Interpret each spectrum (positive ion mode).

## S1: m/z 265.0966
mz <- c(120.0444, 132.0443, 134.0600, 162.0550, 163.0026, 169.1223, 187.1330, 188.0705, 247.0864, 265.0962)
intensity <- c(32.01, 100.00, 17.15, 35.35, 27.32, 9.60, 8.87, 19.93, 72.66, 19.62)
annotation <- c("C7H6NO+", "C8H6NO+", "C8H8NO+", "C9H8NO2+", NA, NA, NA, "C11H10NO2+ (loss of C5H3N)", "C16H11N2O+ (loss of H2O)", "C16H13N2O2+ (precursor)")
Interpretation: Likely formula C16H12N2O2 ([M+H]+, ion C16H13N2O2+). (p = 0.94). tR 1.0 min.
Structure candidates for C16H12N2O2 [M+H]+, most likely first: 2-(3-oxo-1,2-dihydroindol-2-yl)-1,2-dihydroindol-3-one, O=C1c2ccccc2NC1C1Nc2ccccc2C1=O 0.11; 1-(3-oxo-1,2-dihydroindol-2-yl)-2H-indol-3-one, O=C1CN(C2Nc3ccccc3C2=O)c2ccccc21 0.03; something else 0.86

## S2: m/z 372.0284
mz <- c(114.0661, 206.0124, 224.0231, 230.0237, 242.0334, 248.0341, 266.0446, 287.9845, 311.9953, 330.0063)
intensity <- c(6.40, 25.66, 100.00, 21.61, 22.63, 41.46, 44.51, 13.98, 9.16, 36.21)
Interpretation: No annotation. tR 1.1 min.

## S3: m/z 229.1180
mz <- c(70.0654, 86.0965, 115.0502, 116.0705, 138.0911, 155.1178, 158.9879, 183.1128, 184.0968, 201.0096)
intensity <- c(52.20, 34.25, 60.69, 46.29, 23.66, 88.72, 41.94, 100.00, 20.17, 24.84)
annotation <- c("C4H8N+", "C5H12N+", "C4H7N2O2+", "C5H10NO2+", "C8H12NO+ (loss of C2H5NO3)", "C8H15N2O+ (loss of C2H2O3)", NA, "C9H15N2O2+ (loss of CH2O2)", "C9H14NO3+ (loss of CH3NO)", NA)
Interpretation: Likely formula C10H16N2O4 ([M+H]+, ion C10H17N2O4+). Likely class: Carboxylic acids and derivatives. (p = 0.90). tR 1.1 min.

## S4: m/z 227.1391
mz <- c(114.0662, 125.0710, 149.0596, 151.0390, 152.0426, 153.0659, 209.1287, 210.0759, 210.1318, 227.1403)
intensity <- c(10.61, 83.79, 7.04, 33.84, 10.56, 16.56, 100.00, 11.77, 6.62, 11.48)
annotation <- c(NA, "C6H9N2O+", "C9H9O2+ (loss of C2H10N2O)", NA, NA, "C7H9N2O2+ (loss of C4H10O)", "C11H17N2O2+ (loss of H2O)", NA, NA, "C11H19N2O3+ (precursor)")
Interpretation: Likely formula C11H18N2O3 ([M+H]+, ion C11H19N2O3+). (p = 0.92). tR 1.1 min.
Structure candidates for C11H18N2O3 [M+H]+, most likely first: cyclo(2-Hydroxy-Pro-Leu), CC(C)CC1NC(=O)C2(O)CCCN2C1=O 0.07; Cyclo-(L-Pro-4-OH-Leu), CC(C)(O)CC1NC(=O)C2CCCN2C1=O 0.06; something else 0.87

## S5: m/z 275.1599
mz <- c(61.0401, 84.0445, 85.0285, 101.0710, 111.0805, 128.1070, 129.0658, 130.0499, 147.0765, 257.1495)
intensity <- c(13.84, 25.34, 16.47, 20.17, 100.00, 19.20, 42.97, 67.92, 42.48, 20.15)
annotation <- c(NA, "C4H6NO+", "C4H5O2+", "C4H9N2O+", "C7H11O+", "C7H14NO+", "C5H9N2O2+", "C5H8NO3+", "C5H11N2O3+", "C12H21N2O4+ (loss of H2O)")
Interpretation: Likely formula C12H22N2O5 ([M+H]+, ion C12H23N2O5+). Likely class: Carboxylic acids and derivatives. (p = 0.99). tR 1.1 min.
Structure candidates for C12H22N2O5 [M+H]+, most likely first: N(2)-(3-hydroxy-3-methylhexanoyl)-glutamine, CCCC(C)(O)CC(=O)NC(CCC(N)=O)C(=O)O 0.06; 5-amino-2-(3-hydroxyheptanoylamino)-5-oxopentanoic acid, CCCCC(O)CC(=O)NC(CCC(N)=O)C(=O)O (in silico) 0.04; something else 0.90

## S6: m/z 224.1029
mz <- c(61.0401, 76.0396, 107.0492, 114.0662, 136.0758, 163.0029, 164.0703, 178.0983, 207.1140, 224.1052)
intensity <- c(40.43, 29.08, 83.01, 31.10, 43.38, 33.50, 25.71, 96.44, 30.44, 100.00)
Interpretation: No confident match or formula. tR 1.2 min.

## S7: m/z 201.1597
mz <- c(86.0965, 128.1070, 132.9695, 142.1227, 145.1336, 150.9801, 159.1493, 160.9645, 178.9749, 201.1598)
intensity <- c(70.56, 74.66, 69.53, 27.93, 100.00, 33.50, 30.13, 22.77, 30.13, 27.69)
annotation <- c("C5H12N+", "C7H14NO+ (loss of C3H7NO)", NA, "C8H16NO+ (loss of C2H5NO)", "C7H17N2O+ (loss of C3H4O)", NA, "C8H19N2O+ (loss of C2H2O)", NA, NA, "C10H21N2O2+ (precursor)")
Interpretation: Likely formula C10H20N2O2 ([M+H]+, ion C10H21N2O2+). Likely class: Carboxylic acids and derivatives. (p = 0.93). tR 1.2 min.

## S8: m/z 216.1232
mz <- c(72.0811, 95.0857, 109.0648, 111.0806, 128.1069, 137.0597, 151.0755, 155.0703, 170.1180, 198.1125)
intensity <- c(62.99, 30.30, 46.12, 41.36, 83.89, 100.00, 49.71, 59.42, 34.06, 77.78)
annotation <- c("C4H10N+", "C7H11+", "C7H9O+", "C7H11O+", "C7H14NO+ (loss of C3H4O3)", "C8H9O2+ (loss of C2H9NO2)", "C9H11O2+ (loss of CH7NO2)", "C8H11O3+ (loss of C2H7NO)", "C9H16NO2+ (loss of CH2O2)", "C10H16NO3+ (loss of H2O)")
Interpretation: Ion formula C10H18NO4+; adduct and structure open. (p = 1.00). tR 1.2 min.

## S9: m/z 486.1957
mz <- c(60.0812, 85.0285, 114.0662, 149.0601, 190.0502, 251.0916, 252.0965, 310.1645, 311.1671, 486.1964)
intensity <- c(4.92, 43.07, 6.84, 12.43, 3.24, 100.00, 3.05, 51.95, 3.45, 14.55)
annotation <- c("C3H10N+", "C4H5O2+", NA, "C9H9O2+", NA, "C13H15O5+", NA, "C16H24NO5+", NA, "C22H32NO11+ (precursor)")
Interpretation: Likely formula C22H31NO11 ([M+H]+, ion C22H32NO11+). (p = 0.92). tR 1.2 min.
Structure candidates for C22H31NO11 [M+H]+, most likely first: C[N+](C)(C)CC(CC(=O)[O-])OC(=O)CCc1cccc(OC2OC(C(=O)O)C(O)C(O)C2O)c1 (in silico) 0.15; C[N+](C)(C)CC(CC(=O)[O-])OC(=O)CCc1ccccc1OC1OC(C(=O)O)C(O)C(O)C1O (in silico) 0.04; something else 0.81

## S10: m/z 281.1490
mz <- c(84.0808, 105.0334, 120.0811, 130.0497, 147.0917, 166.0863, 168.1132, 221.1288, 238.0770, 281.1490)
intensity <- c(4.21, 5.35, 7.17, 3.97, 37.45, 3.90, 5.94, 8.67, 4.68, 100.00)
annotation <- c("C5H10N+", "C7H5O+", "C8H10N+", "C5H8NO3+", "C9H11N2+", "C9H12NO2+", NA, "C12H17N2O2+ (loss of C2H4O2)", NA, "C14H21N2O4+ (precursor)")
Interpretation: Best formula C14H20N2O4 as [M+H]+; not identified further. tR 1.3 min.

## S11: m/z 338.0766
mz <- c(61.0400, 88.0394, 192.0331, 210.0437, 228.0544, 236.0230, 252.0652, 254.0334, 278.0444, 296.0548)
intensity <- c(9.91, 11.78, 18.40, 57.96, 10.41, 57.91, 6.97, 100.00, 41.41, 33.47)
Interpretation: Unknown. tR 1.4 min.

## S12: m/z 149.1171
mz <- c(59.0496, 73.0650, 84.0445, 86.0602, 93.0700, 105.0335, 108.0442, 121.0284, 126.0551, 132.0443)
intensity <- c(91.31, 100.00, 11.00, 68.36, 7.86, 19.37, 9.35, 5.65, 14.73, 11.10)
annotation <- c("C3H7O+ (loss of C4H10O2)", "C4H9O+ (loss of C3H8O2)", NA, NA, NA, NA, NA, NA, NA, NA)
Interpretation: Likely formula C7H16O3 ([M+H]+, ion C7H17O3+). Likely class: Organooxygen compounds. (p = 0.97). tR 1.4 min.

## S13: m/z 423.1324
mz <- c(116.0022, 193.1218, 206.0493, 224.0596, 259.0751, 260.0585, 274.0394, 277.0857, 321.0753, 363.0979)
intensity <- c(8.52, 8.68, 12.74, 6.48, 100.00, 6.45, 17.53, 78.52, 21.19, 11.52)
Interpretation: Unassigned. tR 1.5 min.

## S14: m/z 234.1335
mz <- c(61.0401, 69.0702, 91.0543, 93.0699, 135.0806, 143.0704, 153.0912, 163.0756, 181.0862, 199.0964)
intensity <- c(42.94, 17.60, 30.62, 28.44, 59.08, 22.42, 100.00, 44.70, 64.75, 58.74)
annotation <- c(NA, "C5H9+", "C7H7+", "C7H9+", "C9H11O+ (loss of CH9NO4)", "C7H11O3+ (loss of C3H9NO2)", "C9H13O2+ (loss of CH7NO3)", "C10H11O2+ (loss of H9NO3)", "C10H13O3+ (loss of 2 H2O + NH3)", "C10H15O4+ (loss of H2O + NH3)")
Interpretation: Likely formula C10H16O5 ([M+NH4]+, ion C10H20NO5+). (p = 0.91). tR 1.5 min.

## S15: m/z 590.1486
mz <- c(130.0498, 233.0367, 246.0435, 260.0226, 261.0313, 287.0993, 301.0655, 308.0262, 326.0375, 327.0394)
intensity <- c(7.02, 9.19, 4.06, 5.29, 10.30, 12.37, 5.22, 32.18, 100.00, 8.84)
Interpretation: Unassigned. tR 1.5 min.

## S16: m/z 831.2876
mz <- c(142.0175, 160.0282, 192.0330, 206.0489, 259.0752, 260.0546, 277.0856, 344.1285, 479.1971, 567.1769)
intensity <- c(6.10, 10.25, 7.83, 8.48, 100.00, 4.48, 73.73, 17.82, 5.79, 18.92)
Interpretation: Unassigned. tR 1.5 min.

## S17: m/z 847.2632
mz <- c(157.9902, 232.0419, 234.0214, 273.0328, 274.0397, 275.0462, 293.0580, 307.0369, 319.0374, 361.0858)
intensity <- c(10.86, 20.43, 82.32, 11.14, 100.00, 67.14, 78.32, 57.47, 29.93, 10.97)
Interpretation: Unknown. tR 1.5 min.

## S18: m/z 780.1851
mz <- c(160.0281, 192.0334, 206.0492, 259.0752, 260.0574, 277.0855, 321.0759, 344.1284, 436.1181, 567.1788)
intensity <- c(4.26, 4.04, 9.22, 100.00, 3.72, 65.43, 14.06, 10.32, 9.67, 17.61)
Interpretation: Unassigned. tR 1.6 min.

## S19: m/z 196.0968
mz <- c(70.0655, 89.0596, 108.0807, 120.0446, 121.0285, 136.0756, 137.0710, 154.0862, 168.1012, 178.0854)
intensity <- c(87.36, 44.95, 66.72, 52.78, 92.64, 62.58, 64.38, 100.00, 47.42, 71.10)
annotation <- c("C4H8N+", "C4H9O2+", "C7H10N+ (loss of C3H4O3)", "C7H6NO+ (loss of C3H8O2)", "C7H5O2+ (loss of C3H9NO)", "C8H10NO+ (loss of C2H4O2)", NA, "C8H12NO2+ (loss of C2H2O)", "C9H14NO2+ (loss of CO)", "C10H12NO2+ (loss of H2O)")
Interpretation: Likely formula C10H13NO3 ([M+H]+, ion C10H14NO3+). (p = 0.85). tR 1.6 min.
Structure candidates for C10H13NO3 [M+H]+, most likely first: N-Acetyldopamine, CC(=O)NCCc1ccc(O)c(O)c1 0.14; something else 0.86

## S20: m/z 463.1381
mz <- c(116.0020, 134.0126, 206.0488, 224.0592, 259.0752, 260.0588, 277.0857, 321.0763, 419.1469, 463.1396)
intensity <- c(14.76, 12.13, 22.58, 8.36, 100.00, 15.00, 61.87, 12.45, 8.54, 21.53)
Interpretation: No annotation. tR 1.7 min.

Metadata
Organism or sample type: Homo sapiens
Instrument: Q Exactive
Material: urine
Clinical group: no diabetes, overweight
Method: C18 RP-UHPLC, positive mode, Q Exactive
Title: IIN - Seed Urine Data
